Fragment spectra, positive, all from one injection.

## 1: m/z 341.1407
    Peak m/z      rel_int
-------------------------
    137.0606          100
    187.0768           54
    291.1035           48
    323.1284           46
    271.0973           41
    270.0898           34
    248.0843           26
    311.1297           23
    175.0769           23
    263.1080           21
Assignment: The ion is C20H21O5+. (p = 1.00). Retention time: 5.2 min.
Annotated peaks: 137.0606 C8H9O2+; 175.0769 C11H11O2+ (C9H10O3 lost); 187.0768 C12H11O2+ (C8H10O3 lost); 248.0843 C17H12O2+•; 263.1080 C18H15O2+ (C2H6O3 lost); 270.0898 C16H14O4+•; 271.0973 C16H15O4+ (C4H6O lost); 291.1035 C19H15O3+ (CH6O2 lost); 311.1297 C19H19O4+ (CH2O lost); 323.1284 C20H19O4+ (H2O lost)

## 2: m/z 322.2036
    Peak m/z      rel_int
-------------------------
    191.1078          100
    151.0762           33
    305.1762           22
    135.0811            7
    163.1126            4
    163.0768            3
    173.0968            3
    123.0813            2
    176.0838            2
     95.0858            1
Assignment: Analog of [4-(4-methoxyphenyl)oxan-4-yl]-piperidin-1-ylmethanone (COc1ccc(C2(C(=O)N3CCCCC3)CCOCC2)cc1); mass difference +18.0106, +H2O. Ion formula C18H28NO4+. Treat the relationship as a lead only. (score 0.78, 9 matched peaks). Retention time: 6.4 min.
Annotated peaks: 123.0813 C8H11O+ (C10H17NO3 lost); 135.0811 C9H11O+ (C9H17NO3 lost); 151.0762 C9H11O2+ (C9H17NO2 lost); 163.0768 C10H11O2+ (C8H17NO2 lost); 163.1126 C11H15O+ (C7H13NO3 lost); 173.0968 C12H13O+ (C6H15NO3 lost); 191.1078 C12H15O2+ (C6H13NO2 lost)

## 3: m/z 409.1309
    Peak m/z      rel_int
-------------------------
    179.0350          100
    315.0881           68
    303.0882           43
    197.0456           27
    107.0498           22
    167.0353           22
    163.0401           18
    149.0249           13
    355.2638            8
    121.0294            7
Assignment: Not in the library, but it fragments like 2',4'-dihydroxy-3'-(2-hydroxy benzyl)-6'-methoxy chalcone (COc1cc(O)c(Cc2ccccc2O)c(O)c1C(=O)C=Cc1ccccc1) offset by +31.9898 = +O2. That gives C23H20O7 ([M+H]+). Most simply two more oxygens, position undetermined. The link is tentative. Retention time: 6.2 min.
Annotated peaks: 107.0498 C7H7O+; 121.0294 C7H5O2+; 149.0249 C8H5O3+; 163.0401 C9H7O3+; 167.0353 C8H7O4+; 179.0350 C9H7O4+; 197.0456 C9H9O5+; 303.0882 C16H15O6+ (C7H6O lost); 315.0881 C17H15O6+ (C6H6O lost)

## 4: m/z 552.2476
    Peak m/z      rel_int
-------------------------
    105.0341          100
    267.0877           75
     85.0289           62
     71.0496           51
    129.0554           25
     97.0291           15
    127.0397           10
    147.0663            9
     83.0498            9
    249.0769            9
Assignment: Ion C27H38NO11+, likely [M+NH4]+ of C27H34O11; structure open. Likely class: Organooxygen compounds. (p = 0.99). Retention time: 5.2 min.
Annotated peaks: 71.0496 C4H7O+; 83.0498 C5H7O+; 85.0289 C4H5O2+; 97.0291 C5H5O2+; 105.0341 C7H5O+; 127.0397 C6H7O3+; 129.0554 C6H9O3+; 147.0663 C6H11O4+; 249.0769 C13H13O5+; 267.0877 C13H15O6+

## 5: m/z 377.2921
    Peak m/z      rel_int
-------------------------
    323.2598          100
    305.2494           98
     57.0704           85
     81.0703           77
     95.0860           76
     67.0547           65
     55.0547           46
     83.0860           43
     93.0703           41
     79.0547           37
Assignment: Ion C20H41O6+, likely [M+H]+ of C20H40O6; structure open. Likely class: Fatty Acyls. (p = 0.95). Retention time: 5.8 min.
Annotated peaks: 55.0547 C4H7+; 57.0704 C4H9+; 67.0547 C5H7+; 79.0547 C6H7+; 81.0703 C6H9+; 83.0860 C6H11+; 93.0703 C7H9+; 95.0860 C7H11+; 305.2494 C20H33O2+ (H8O4 lost); 323.2598 C20H35O3+ (3 H2O lost)

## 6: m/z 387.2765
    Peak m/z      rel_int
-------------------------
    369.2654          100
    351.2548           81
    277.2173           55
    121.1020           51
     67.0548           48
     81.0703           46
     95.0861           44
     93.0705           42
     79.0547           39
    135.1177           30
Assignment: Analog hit: Acaranoic acid | CCCCCCCCCCC1CC(C(=O)O)C(C)C(=O)O1 | [M+H]+ | delta +88.0524 | +C4H8O2. That gives C21H38O6 ([M+H]+). Treat the relationship as a lead only. Retention time: 7.0 min.
Annotated peaks: 67.0548 C5H7+; 79.0547 C6H7+; 81.0703 C6H9+; 93.0705 C7H9+; 95.0861 C7H11+; 121.1020 C9H13+; 135.1177 C10H15+; 277.2173 C18H29O2+ (C3H10O4 lost); 351.2548 C21H35O4+ (2 H2O lost); 369.2654 C21H37O5+ (H2O lost)

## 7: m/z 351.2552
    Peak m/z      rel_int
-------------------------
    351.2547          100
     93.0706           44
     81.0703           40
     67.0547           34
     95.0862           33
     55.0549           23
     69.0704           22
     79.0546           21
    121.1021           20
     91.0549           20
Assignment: The ion is C21H35O4+. (p = 0.96) Co-elutes with scan 6, which gives this ion as a fragment: possibly formed in the source. Retention time: 7.0 min.
Annotated peaks: 55.0549 C4H7+; 67.0547 C5H7+; 69.0704 C5H9+; 79.0546 C6H7+; 81.0703 C6H9+; 91.0549 C7H7+; 93.0706 C7H9+; 95.0862 C7H11+; 121.1021 C9H13+; 351.2547 C21H35O4+ precursor

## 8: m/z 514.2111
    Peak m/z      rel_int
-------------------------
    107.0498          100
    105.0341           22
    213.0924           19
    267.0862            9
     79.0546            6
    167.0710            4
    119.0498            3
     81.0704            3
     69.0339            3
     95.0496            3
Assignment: Ion C27H32NO9+, likely [M+NH4]+ of C27H28O9; structure open. Likely class: Organooxygen compounds. (p = 0.97). Retention time: 5.8 min.
Annotated peaks: 79.0546 C6H7+; 105.0341 C7H5O+; 107.0498 C7H7O+; 167.0710 C9H11O3+; 213.0924 C14H13O2+

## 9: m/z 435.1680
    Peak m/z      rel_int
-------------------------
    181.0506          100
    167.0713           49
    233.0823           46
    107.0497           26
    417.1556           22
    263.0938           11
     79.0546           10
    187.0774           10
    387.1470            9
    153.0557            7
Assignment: Ion C22H27O9+, likely [M+H]+ of C22H26O9; structure open. Likely class: Furanoid lignans. (p = 0.99). Retention time: 4.7 min.
Annotated peaks: 79.0546 C6H7+; 107.0497 C7H7O+; 153.0557 C8H9O3+; 167.0713 C9H11O3+; 181.0506 C9H9O4+; 187.0774 C12H11O2+; 233.0823 C13H13O4+; 263.0938 C14H15O5+ (C8H12O4 lost); 387.1470 C21H23O7+ (CH4O2 lost); 417.1556 C22H25O8+ (H2O lost)
Chance of each structure for C22H26O9 [M+H]+: Ciwujiatone, COc1cc(C(=O)C2COC(c3cc(OC)c(O)c(OC)c3)C2CO)cc(OC)c1O: 45%; none of these: 55%

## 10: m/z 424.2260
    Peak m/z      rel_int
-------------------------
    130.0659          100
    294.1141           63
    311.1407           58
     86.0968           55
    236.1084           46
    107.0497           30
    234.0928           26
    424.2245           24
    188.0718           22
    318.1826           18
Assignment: Ion C24H30N3O4+, likely [M+H]+ of C24H29N3O4; structure open. Likely class: Carboxylic acids and derivatives. (p = 0.96). Retention time: 4.9 min.
Annotated peaks: 86.0968 C5H12N+; 107.0497 C7H7O+; 130.0659 C9H8N+; 188.0718 C11H10NO2+; 234.0928 C16H12NO+ (C8H18N2O3 lost); 236.1084 C16H14NO+ (C8H16N2O3 lost); 294.1141 C18H16NO3+ (C6H14N2O lost); 311.1407 C18H19N2O3+ (C6H11NO lost); 318.1826 C17H24N3O3+ (C7H6O lost); 424.2245 C24H30N3O4+ precursor

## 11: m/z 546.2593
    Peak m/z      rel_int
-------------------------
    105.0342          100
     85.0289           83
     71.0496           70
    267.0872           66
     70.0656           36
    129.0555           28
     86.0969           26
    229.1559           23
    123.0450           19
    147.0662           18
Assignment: The ion is C25H40NO12+. (p = 0.95). Retention time: 4.6 min.
Annotated peaks: 71.0496 C4H7O+; 85.0289 C4H5O2+; 105.0342 C7H5O+; 123.0450 C7H7O2+; 129.0555 C6H9O3+; 147.0662 C6H11O4+; 267.0872 C13H15O6+

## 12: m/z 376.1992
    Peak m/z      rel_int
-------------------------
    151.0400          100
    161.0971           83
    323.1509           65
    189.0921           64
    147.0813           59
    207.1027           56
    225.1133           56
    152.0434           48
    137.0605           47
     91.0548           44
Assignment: Ion C17H30NO8+, likely [M+NH4]+ of C17H26O8; structure open. (p = 0.92). Retention time: 4.7 min.
Annotated peaks: 91.0548 C7H7+; 137.0605 C8H9O2+; 147.0813 C10H11O+; 151.0400 C8H7O3+; 161.0971 C11H13O+; 189.0921 C12H13O2+ (C5H17NO6 lost); 225.1133 C12H17O4+ (C5H13NO4 lost); 323.1509 C17H23O6+ (2 H2O + NH3 lost)

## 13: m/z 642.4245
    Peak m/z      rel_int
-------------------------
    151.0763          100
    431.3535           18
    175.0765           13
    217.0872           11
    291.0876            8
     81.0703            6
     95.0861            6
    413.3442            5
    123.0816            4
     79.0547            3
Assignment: Ion C34H60NO10+, likely [M+NH4]+ of C34H56O10; structure open. Likely class: Prenol lipids. (p = 0.93). Retention time: 7.4 min.
Annotated peaks: 81.0703 C6H9+; 95.0861 C7H11+; 151.0763 C9H11O2+; 175.0765 C11H11O2+; 217.0872 C13H13O3+; 291.0876 C15H15O6+; 413.3442 C28H45O2+; 431.3535 C28H47O3+

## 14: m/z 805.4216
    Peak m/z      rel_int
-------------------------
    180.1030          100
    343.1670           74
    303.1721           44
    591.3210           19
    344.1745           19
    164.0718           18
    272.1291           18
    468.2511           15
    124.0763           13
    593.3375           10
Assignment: Unknown. Retention time: 5.7 min.

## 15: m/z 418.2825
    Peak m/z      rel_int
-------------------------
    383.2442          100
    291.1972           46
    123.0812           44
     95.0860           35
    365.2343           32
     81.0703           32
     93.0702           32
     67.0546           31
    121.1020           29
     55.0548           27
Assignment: Ion C21H40NO7+, likely [M+NH4]+ of C21H36O7; structure open. (p = 0.94). Retention time: 5.9 min.
Annotated peaks: 55.0548 C4H7+; 67.0546 C5H7+; 81.0703 C6H9+; 93.0702 C7H9+; 95.0860 C7H11+; 121.1020 C9H13+; 123.0812 C8H11O+; 291.1972 C18H27O3+ (C3H13NO4 lost); 365.2343 C21H33O5+ (2 H2O + NH3 lost); 383.2442 C21H35O6+ (H2O + NH3 lost)

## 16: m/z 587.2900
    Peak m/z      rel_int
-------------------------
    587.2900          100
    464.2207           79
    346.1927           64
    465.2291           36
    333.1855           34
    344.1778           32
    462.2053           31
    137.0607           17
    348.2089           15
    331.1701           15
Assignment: Ion C33H39N4O6+, likely [M+H]+ of C33H38N4O6; structure open. Likely class: Tetrapyrroles and derivatives. (p = 0.96). Retention time: 5.5 min.
Annotated peaks: 137.0607 C8H9O2+; 331.1701 C23H23O2+; 344.1778 C22H22N3O+; 346.1927 C22H24N3O+; 348.2089 C22H26N3O+; 462.2053 C26H28N3O5+ (C7H11NO lost); 464.2207 C26H30N3O5+ (C7H9NO lost); 587.2900 C33H39N4O6+ precursor
Chance of each structure for C33H38N4O6 [M+H]+: C=CC1=C(C)C(Cc2[nH]c(C=c3[nH]c(=CC4=NC(=O)C(C)C4=CC)c(C)c3CCC(=O)O)c(CCC(=O)O)c2C)NC1=O: 49%; none of these: 51%

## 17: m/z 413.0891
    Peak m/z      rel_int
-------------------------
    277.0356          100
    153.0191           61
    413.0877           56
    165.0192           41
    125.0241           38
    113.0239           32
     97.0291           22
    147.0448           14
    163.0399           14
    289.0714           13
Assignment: Ion C21H17O9+, likely [M+H]+ of C21H16O9; structure open. (p = 0.94). Retention time: 4.7 min.
Annotated peaks: 97.0291 C5H5O2+; 113.0239 C5H5O3+; 125.0241 C6H5O3+; 147.0448 C9H7O2+; 153.0191 C7H5O4+; 163.0399 C9H7O3+; 165.0192 C8H5O4+; 277.0356 C13H9O7+ (C8H8O2 lost); 289.0714 C15H13O6+ (C6H4O3 lost); 413.0877 C21H17O9+ precursor

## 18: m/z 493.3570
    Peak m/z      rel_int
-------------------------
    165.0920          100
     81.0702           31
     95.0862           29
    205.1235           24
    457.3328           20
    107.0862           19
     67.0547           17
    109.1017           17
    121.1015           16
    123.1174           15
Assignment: Ion C29H49O6+, likely [M+H]+ of C29H48O6; structure open. Likely class: Prenol lipids. (p = 0.90). Retention time: 7.4 min.
Annotated peaks: 67.0547 C5H7+; 81.0702 C6H9+; 95.0862 C7H11+; 107.0862 C8H11+; 109.1017 C8H13+; 121.1015 C9H13+; 123.1174 C9H15+; 165.0920 C10H13O2+; 205.1235 C13H17O2+; 457.3328 C29H45O4+ (2 H2O lost)

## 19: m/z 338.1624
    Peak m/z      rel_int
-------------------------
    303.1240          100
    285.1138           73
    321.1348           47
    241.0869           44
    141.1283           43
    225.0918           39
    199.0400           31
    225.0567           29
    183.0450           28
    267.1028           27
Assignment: Ion C17H24NO6+, likely [M+NH4]+ of C17H20O6; structure open. (p = 0.99). Retention time: 4.8 min.
Annotated peaks: 141.1283 C9H17O+ (C8H7NO5 lost); 183.0450 C12H7O2+ (C5H17NO4 lost); 225.0567 C14H9O3+ (C3H15NO3 lost); 225.0918 C15H13O2+ (C2H11NO4 lost); 241.0869 C15H13O3+ (C2H11NO3 lost); 267.1028 C17H15O3+ (H9NO3 lost); 285.1138 C17H17O4+ (2 H2O + NH3 lost); 303.1240 C17H19O5+ (H2O + NH3 lost); 321.1348 C17H21O6+ (NH3 lost)

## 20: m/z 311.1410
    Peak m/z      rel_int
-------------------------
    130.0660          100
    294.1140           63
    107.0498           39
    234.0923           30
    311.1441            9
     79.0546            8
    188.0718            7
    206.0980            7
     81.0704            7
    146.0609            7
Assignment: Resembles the [M+H]+ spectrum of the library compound (O=C(O)C(Cc1c[nH]c2ccccc12)NCc1ccco1, m/z 285.1234); the precursor differs by +C2H2. Likely C18H18N2O3, observed as [M+H]+. The scaffold is a hypothesis. Retention time: 4.6 min.
Annotated peaks: 79.0546 C6H7+; 107.0498 C7H7O+; 130.0660 C9H8N+ (C9H11NO3 lost); 146.0609 C9H8NO+ (C9H11NO2 lost); 188.0718 C11H10NO2+ (C7H9NO lost); 206.0980 C15H12N+ (C3H7NO3 lost); 234.0923 C16H12NO+ (C2H7NO2 lost); 294.1140 C18H16NO3+ (NH3 lost); 311.1441 C18H19N2O3+ precursor

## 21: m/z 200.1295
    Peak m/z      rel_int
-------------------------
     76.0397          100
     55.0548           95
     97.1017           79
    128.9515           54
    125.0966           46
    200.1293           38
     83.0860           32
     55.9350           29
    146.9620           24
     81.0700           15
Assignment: The ion is C10H18NO3+. Likely class: Carboxylic acids and derivatives. (p = 1.00). Retention time: 5.1 min.
Annotated peaks: 55.0548 C4H7+ (C6H11NO3 lost); 76.0397 C2H6NO2+ (C8H12O lost); 81.0700 C6H9+ (C4H9NO3 lost); 83.0860 C6H11+ (C4H7NO3 lost); 97.1017 C7H13+ (C3H5NO3 lost); 125.0966 C8H13O+ (C2H5NO2 lost); 200.1293 C10H18NO3+ precursor

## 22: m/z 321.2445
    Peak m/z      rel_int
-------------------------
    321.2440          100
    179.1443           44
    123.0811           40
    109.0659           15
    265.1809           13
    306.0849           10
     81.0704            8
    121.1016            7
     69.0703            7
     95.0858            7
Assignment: The ion is C20H33O3+. (p = 1.00). Retention time: 7.5 min.
Annotated peaks: 69.0703 C5H9+; 81.0704 C6H9+; 95.0858 C7H11+; 109.0659 C7H9O+; 121.1016 C9H13+; 123.0811 C8H11O+ (C12H22O2 lost); 179.1443 C12H19O+ (C8H14O2 lost); 265.1809 C16H25O3+ (C4H8 lost); 321.2440 C20H33O3+ precursor

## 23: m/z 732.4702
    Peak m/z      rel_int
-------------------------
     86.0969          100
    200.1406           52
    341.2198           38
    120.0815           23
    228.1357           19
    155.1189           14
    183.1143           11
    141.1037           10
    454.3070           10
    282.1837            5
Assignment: Ion C37H62N7O8+, likely [M+H]+ of C37H61N7O8; structure open. (p = 0.99). Retention time: 5.3 min.
Annotated peaks: 86.0969 C5H12N+; 120.0815 C8H10N+; 141.1037 C7H13N2O+; 155.1189 C8H15N2O+; 183.1143 C9H15N2O2+; 200.1406 C9H18N3O2+; 228.1357 C10H18N3O3+; 282.1837 C14H24N3O3+

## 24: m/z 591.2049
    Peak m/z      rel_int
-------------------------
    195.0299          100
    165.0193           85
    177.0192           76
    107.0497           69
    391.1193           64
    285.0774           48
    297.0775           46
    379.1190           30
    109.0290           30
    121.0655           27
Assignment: Ion C36H31O8+, likely [M+H]+ of C36H30O8; structure open. Likely class: Diarylheptanoids. (p = 0.97). Retention time: 6.8 min.
Annotated peaks: 107.0497 C7H7O+; 109.0290 C6H5O2+; 121.0655 C8H9O+; 165.0193 C8H5O4+; 177.0192 C9H5O4+; 195.0299 C9H7O5+; 285.0774 C16H13O5+; 297.0775 C17H13O5+; 379.1190 C22H19O6+; 391.1193 C23H19O6+

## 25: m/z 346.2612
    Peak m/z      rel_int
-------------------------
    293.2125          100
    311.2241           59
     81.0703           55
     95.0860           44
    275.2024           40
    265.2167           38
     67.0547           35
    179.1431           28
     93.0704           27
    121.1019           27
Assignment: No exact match. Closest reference: alprostadil, CCCCCC(O)C=CC1C(O)CC(=O)C1CCCCCCC(=O)O ([M+NH4]+ 372.2744), shifted by -26.0157 (-C2H2). Formula C18H32O5, [M+NH4]+. The scaffold is a hypothesis. Retention time: 6.4 min.
Annotated peaks: 67.0547 C5H7+; 81.0703 C6H9+; 93.0704 C7H9+; 95.0860 C7H11+; 121.1019 C9H13+; 265.2167 C17H29O2+ (CH7NO3 lost); 275.2024 C18H27O2+ (H9NO3 lost); 293.2125 C18H29O3+ (2 H2O + NH3 lost); 311.2241 C18H31O4+ (H2O + NH3 lost)

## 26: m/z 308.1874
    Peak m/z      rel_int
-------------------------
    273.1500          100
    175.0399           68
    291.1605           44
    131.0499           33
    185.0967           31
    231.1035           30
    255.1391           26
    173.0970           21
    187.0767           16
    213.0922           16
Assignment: Ion C17H26NO4+, likely [M+NH4]+ of C17H22O4; structure open. (p = 0.97). Retention time: 6.3 min.
Annotated peaks: 131.0499 C9H7O+ (C8H19NO3 lost); 173.0970 C12H13O+ (C5H13NO3 lost); 213.0922 C14H13O2+ (C3H13NO2 lost); 231.1035 C14H15O3+ (C3H11NO lost); 255.1391 C17H19O2+ (2 H2O + NH3 lost); 273.1500 C17H21O3+ (H2O + NH3 lost); 291.1605 C17H23O4+ (NH3 lost)
Chance of each structure for C17H22O4 [M+NH4]+: Annullatin D, CCCCC1OC(=O)c2c1ccc1c2OC(C(C)(C)O)C1: 33%; none of these: 67%

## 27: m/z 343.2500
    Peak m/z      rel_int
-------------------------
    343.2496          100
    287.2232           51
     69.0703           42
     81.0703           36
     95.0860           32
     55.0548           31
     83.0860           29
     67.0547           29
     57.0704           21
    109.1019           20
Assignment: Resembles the [M+H-H2O]+ spectrum of MG 16:1 (m/z 311.2581); the precursor differs by +O2. That gives C19H35O5+. Reads as two more oxygens. The scaffold is a hypothesis. Retention time: 6.7 min.
Annotated peaks: 55.0548 C4H7+; 57.0704 C4H9+; 67.0547 C5H7+; 69.0703 C5H9+; 81.0703 C6H9+; 83.0860 C6H11+; 95.0860 C7H11+; 109.1019 C8H13+; 343.2496 C19H35O5+ precursor

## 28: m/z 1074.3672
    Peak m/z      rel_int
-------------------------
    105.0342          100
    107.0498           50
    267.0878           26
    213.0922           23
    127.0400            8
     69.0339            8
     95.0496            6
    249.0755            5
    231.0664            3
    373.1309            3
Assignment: Unassigned. Retention time: 6.4 min.

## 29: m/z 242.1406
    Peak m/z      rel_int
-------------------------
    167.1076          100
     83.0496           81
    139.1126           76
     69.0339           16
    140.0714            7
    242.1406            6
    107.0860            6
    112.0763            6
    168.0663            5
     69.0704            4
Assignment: The ion is C12H20NO4+. Likely class: Carboxylic acids and derivatives. (p = 1.00). Retention time: 4.6 min.
Annotated peaks: 69.0339 C4H5O+ (C8H15NO3 lost); 69.0704 C5H9+ (C7H11NO4 lost); 83.0496 C5H7O+ (C7H13NO3 lost); 107.0860 C8H11+ (C4H9NO4 lost); 112.0763 C6H10NO+ (C6H10O3 lost); 139.1126 C9H15O+ (C3H5NO3 lost); 140.0714 C7H10NO2+ (C5H10O2 lost); 167.1076 C10H15O2+ (C2H5NO2 lost); 168.0663 C8H10NO3+ (C4H10O lost); 242.1406 C12H20NO4+ precursor

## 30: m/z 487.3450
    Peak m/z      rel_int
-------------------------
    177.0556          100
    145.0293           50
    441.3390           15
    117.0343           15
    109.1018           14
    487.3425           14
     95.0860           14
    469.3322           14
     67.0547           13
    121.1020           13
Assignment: The ion is C30H47O5+. (p = 0.99). Retention time: 7.1 min.
Annotated peaks: 67.0547 C5H7+; 95.0860 C7H11+; 109.1018 C8H13+; 117.0343 C8H5O+; 121.1020 C9H13+; 145.0293 C9H5O2+; 177.0556 C10H9O3+; 441.3390 C29H45O3+ (CH2O2 lost); 469.3322 C30H45O4+ (H2O lost); 487.3425 C30H47O5+ precursor

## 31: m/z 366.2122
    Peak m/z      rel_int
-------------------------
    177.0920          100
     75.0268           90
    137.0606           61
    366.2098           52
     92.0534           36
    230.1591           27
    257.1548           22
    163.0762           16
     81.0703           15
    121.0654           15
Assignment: Ion C20H32NO3S+, likely [M+H]+ of C20H31NO3S; structure open. (p = 0.97). Retention time: 6.2 min.
Annotated peaks: 75.0268 C3H7S+; 81.0703 C6H9+; 92.0534 C3H10NS+; 121.0654 C8H9O+; 137.0606 C8H9O2+; 163.0762 C10H11O2+; 177.0920 C11H13O2+ (C9H19NOS lost); 230.1591 C12H24NOS+ (C8H8O2 lost); 257.1548 C17H21O2+ (C3H11NOS lost); 366.2098 C20H32NO3S+ precursor
Chance of each structure for C20H31NO3S [M+H]+: CSCCNC(=O)C(C)CCCC1(C)CCc2cc(O)cc(C)c2O1 (in silico): 16%; none of these: 84%

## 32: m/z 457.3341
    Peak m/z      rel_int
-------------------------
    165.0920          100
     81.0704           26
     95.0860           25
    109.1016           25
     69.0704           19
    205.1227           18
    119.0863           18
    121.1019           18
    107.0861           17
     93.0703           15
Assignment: The ion is C29H45O4+. Likely class: Prenol lipids. (p = 1.00). Retention time: 7.4 min.
Annotated peaks: 69.0704 C5H9+; 81.0704 C6H9+; 93.0703 C7H9+; 95.0860 C7H11+; 107.0861 C8H11+; 109.1016 C8H13+; 119.0863 C9H11+; 121.1019 C9H13+; 165.0920 C10H13O2+; 205.1227 C13H17O2+

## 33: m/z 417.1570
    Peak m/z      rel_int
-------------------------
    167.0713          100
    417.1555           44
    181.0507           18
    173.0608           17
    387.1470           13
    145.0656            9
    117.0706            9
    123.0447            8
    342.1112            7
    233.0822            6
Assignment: The ion is C22H25O8+. (p = 0.99). Retention time: 4.7 min.
Annotated peaks: 117.0706 C9H9+; 123.0447 C7H7O2+; 145.0656 C10H9O+; 167.0713 C9H11O3+; 173.0608 C11H9O2+; 181.0507 C9H9O4+; 233.0822 C13H13O4+ (C9H12O4 lost); 387.1470 C21H23O7+ (CH2O lost); 417.1555 C22H25O8+ precursor
Chance of each structure for C22H26O9 [M+H-H2O]+: Ciwujiatone, COc1cc(C(=O)C2COC(c3cc(OC)c(O)c(OC)c3)C2CO)cc(OC)c1O: 34%; none of these: 66%

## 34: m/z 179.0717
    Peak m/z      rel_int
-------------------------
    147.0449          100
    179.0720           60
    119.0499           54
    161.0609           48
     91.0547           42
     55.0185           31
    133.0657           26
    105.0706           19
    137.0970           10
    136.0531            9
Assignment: C10H10O3, seen as [M+H]+. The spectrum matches Coniferyl aldehyde, O(C)c1cc(C=CC=O)ccc1O (MSI level 2). No standard was run, so an isomer is possible. Class: Benzenoids / Phenols. Retention time: 4.6 min.
Annotated peaks: 91.0547 C7H7+ benzyl/tropylium; 105.0706 C8H9+ (C2H2O3 lost); 119.0499 C8H7O+ (C2H4O2 lost); 133.0657 C9H9O+ (CH2O2 lost); 147.0449 C9H7O2+ coumaroyl acylium; 161.0609 C10H9O2+ (H2O lost); 179.0720 C10H11O3+ precursor

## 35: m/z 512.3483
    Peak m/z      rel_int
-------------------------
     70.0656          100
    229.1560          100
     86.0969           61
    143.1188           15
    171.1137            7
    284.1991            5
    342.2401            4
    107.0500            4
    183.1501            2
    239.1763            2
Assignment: Ion C25H46N5O6+, likely [M+H]+ of C25H45N5O6; structure open. (p = 0.99). Retention time: 4.9 min.
Annotated peaks: 70.0656 C4H8N+; 86.0969 C5H12N+; 107.0500 C7H7O+; 143.1188 C7H15N2O+; 171.1137 C8H15N2O2+; 229.1560 C11H21N2O3+; 284.1991 C14H26N3O3+; 342.2401 C17H32N3O4+ (C8H14N2O2 lost)

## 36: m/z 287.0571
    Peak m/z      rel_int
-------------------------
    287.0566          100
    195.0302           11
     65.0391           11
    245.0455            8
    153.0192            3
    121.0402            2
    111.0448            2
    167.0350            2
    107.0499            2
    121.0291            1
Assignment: The ion is C15H11O6+. (p = 1.00). Retention time: 5.4 min.
Annotated peaks: 65.0391 C5H5+; 107.0499 C7H7O+ (C8H4O5 lost); 121.0291 C7H5O2+ (C8H6O4 lost); 153.0192 C7H5O4+ (C8H6O2 lost); 167.0350 C8H7O4+ (C7H4O2 lost); 195.0302 C9H7O5+ (C6H4O lost); 245.0455 C13H9O5+ (C2H2O lost); 287.0566 C15H11O6+ precursor

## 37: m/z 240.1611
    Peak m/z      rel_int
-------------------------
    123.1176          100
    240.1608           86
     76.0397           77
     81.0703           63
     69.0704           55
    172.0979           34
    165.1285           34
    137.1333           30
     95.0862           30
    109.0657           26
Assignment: Level 3: related to the [M+H-H2O]+ ion of 3-hydroxynonanoyl glycine, CCCCCCC(O)CC(=O)NCC(=O)O, with +C2H2 (+26.0157 Da). Ion formula C13H22NO3+. Treat the relationship as a lead only. Retention time: 4.6 min.
Annotated peaks: 69.0704 C5H9+ (C8H13NO3 lost); 76.0397 C2H6NO2+ (C11H16O lost); 81.0703 C6H9+ (C7H13NO3 lost); 95.0862 C7H11+ (C6H11NO3 lost); 109.0657 C7H9O+ (C6H13NO2 lost); 123.1176 C9H15+ (C4H7NO3 lost); 137.1333 C10H17+ (C3H5NO3 lost); 165.1285 C11H17O+ (C2H5NO2 lost); 240.1608 C13H22NO3+ precursor

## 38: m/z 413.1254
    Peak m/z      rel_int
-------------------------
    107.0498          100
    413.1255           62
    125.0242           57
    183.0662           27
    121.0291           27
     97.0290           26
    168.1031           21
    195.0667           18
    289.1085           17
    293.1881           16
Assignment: Ion C22H21O8+, likely [M+H]+ of C22H20O8; structure open. (p = 0.92). Retention time: 5.5 min.
Annotated peaks: 97.0290 C5H5O2+; 107.0498 C7H7O+; 121.0291 C7H5O2+; 125.0242 C6H5O3+; 183.0662 C9H11O4+; 195.0667 C10H11O4+; 289.1085 C16H17O5+ (C6H4O3 lost); 413.1255 C22H21O8+ precursor

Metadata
Organism: Mus musculus
Instrument: Q Exactive
Title: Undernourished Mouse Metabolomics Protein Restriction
